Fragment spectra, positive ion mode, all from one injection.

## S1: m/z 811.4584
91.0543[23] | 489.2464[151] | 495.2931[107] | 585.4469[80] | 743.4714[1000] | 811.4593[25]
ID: Unknown. Eluted at 713 s.

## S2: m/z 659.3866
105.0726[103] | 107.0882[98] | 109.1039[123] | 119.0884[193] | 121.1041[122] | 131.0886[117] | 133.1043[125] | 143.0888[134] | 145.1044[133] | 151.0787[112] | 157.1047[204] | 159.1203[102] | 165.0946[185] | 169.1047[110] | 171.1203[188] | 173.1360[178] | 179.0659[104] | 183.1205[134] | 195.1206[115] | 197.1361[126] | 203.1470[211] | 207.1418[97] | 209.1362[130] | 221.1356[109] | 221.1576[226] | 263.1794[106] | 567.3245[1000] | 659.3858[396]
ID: Unassigned. Eluted at 710 s.

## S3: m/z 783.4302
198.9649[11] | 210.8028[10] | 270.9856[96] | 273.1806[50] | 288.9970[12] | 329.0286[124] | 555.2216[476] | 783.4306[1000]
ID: Unassigned. Eluted at 717 s.

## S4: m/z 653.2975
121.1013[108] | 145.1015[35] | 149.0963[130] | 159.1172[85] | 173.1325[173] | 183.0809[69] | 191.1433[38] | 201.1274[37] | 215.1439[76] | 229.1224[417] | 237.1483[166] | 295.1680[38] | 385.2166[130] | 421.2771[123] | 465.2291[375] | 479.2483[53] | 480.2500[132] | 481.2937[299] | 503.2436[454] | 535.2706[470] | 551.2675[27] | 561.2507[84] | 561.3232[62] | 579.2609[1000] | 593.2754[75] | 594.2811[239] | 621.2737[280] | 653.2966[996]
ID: C37H41N4O7+; most likely C37H40N4O7 as [M+H]+. No structure assigned. Class: Tetrapyrroles and derivatives. Confidence 0.90. Eluted at 710 s.
Ranked candidates for C37H40N4O7 [M+H]+: 0.29 C=Cc1c(C)c2cc3nc(c4c5nc(cc6[nH]c(cc1[nH]2)c(C)c6CC)C(C)=C5C(=O)OC4(OC)C(=O)OC)C(CCC(=O)OC)C3C; 0.24 C=Cc1c2[nH]c(c1C)C=C1N=C(C(=C(O)C(=O)OC)C3=NC(=CC4=NC(=C2)C(C)=C4CC)C(C)=C3C(=O)OC)C(CCC(=O)OC)C1C; 0.03 CCC1=C(C=O)c2cc3[nH]c(cc4nc(c5c6[nH]c(cc1n2)c(C)c6C(=O)C5(OC)C(=O)OC)C(CCC(=O)OC)C4C)c(C)c3CC (in silico); 0.44 other
Peak formulas, by exact mass: 121.1013: C9H13+; 149.0963: C10H13O+; 159.1172: C12H15+; 173.1325: C13H17+; 183.0809: C13H11O+; 215.1439: C15H19O+; 229.1224: C15H17O2+; 237.1483: C14H21O3+; 385.2166: C27H29O2+; 421.2771: C31H35N+•; 479.2483: C35H31N2+; 480.2500: C27H34N3O5+; 561.2507: C34H33N4O4+; 579.2609: C34H35N4O5+; 593.2754: C35H37N4O5+; 621.2737: C36H37N4O6+; 653.2966: C37H41N4O7+ precursor

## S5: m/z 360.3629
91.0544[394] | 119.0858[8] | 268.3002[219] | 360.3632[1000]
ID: Cetalkonium, CCCCCCCCCCCCCCCC[N+](C)(C)Cc1ccccc1 or a close isomer (C25H46N, [M]+). Class: Benzene and substituted derivatives. Confidence 0.97. Eluted at 728 s.
Ranked candidates for C25H46N [M]+: 0.97 Cetalkonium, CCCCCCCCCCCCCCCC[N+](C)(C)Cc1ccccc1; 0.03 other
Peak formulas, by exact mass: 91.0544: C7H7+; 268.3002: C18H38N+; 360.3632: C25H46N+ precursor

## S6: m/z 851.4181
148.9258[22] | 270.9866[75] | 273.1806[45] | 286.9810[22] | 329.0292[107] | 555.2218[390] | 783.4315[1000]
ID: No confident match or formula. Eluted at 731 s.

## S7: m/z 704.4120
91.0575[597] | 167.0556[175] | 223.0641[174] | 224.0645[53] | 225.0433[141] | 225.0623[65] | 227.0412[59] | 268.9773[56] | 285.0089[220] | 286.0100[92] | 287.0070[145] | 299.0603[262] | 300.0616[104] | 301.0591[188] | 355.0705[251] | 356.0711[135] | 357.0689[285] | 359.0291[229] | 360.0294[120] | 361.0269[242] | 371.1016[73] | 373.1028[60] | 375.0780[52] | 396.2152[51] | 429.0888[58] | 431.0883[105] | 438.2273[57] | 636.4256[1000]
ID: Not annotated. Eluted at 718 s.

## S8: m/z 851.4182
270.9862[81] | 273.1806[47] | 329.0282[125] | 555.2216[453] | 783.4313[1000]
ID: Not annotated. Eluted at 724 s.

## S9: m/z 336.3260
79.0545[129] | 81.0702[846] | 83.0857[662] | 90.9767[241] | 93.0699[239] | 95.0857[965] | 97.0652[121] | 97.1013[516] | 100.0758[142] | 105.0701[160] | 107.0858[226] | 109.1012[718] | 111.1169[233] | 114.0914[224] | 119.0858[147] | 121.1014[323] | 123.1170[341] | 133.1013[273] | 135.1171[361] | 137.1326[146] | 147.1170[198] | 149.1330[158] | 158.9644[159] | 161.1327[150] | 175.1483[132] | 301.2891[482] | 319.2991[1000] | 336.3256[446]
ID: C22H42NO+; most likely C22H41NO as [M+H]+. No structure assigned. Confidence 0.95. Eluted at 705 s.
Peak formulas, by exact mass: 79.0545: C6H7+; 81.0702: C6H9+; 83.0857: C6H11+; 93.0699: C7H9+; 95.0857: C7H11+; 97.0652: C6H9O+; 97.1013: C7H13+; 100.0758: C5H10NO+; 105.0701: C8H9+; 107.0858: C8H11+; 109.1012: C8H13+; 111.1169: C8H15+; 114.0914: C6H12NO+; 119.0858: C9H11+; 121.1014: C9H13+; 123.1170: C9H15+; 133.1013: C10H13+; 135.1171: C10H15+; 137.1326: C10H17+; 147.1170: C11H15+; 149.1330: C11H17+; 161.1327: C12H17+; 175.1483: C13H19+; 301.2891: C22H37+; 319.2991: C22H39O+; 336.3256: C22H42NO+ precursor

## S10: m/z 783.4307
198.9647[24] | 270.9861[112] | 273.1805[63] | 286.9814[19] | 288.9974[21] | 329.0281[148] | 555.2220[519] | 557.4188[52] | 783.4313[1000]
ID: No annotation. Eluted at 735 s.

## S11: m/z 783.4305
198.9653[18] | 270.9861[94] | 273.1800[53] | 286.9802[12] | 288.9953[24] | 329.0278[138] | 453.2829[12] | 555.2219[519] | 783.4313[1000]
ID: Unknown. Eluted at 729 s.

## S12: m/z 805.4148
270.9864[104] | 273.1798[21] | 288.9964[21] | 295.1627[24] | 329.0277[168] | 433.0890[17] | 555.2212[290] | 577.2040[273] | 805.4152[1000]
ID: Not annotated. Eluted at 738 s.

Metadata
Organism or sample type: Pseudo-nitzschia hasleana
Instrument: Q-Exactive
Material: culture dissolved organic matter
Extract: unfiltered
Data set: Pseudonitzschia Metabolomes
Keywords: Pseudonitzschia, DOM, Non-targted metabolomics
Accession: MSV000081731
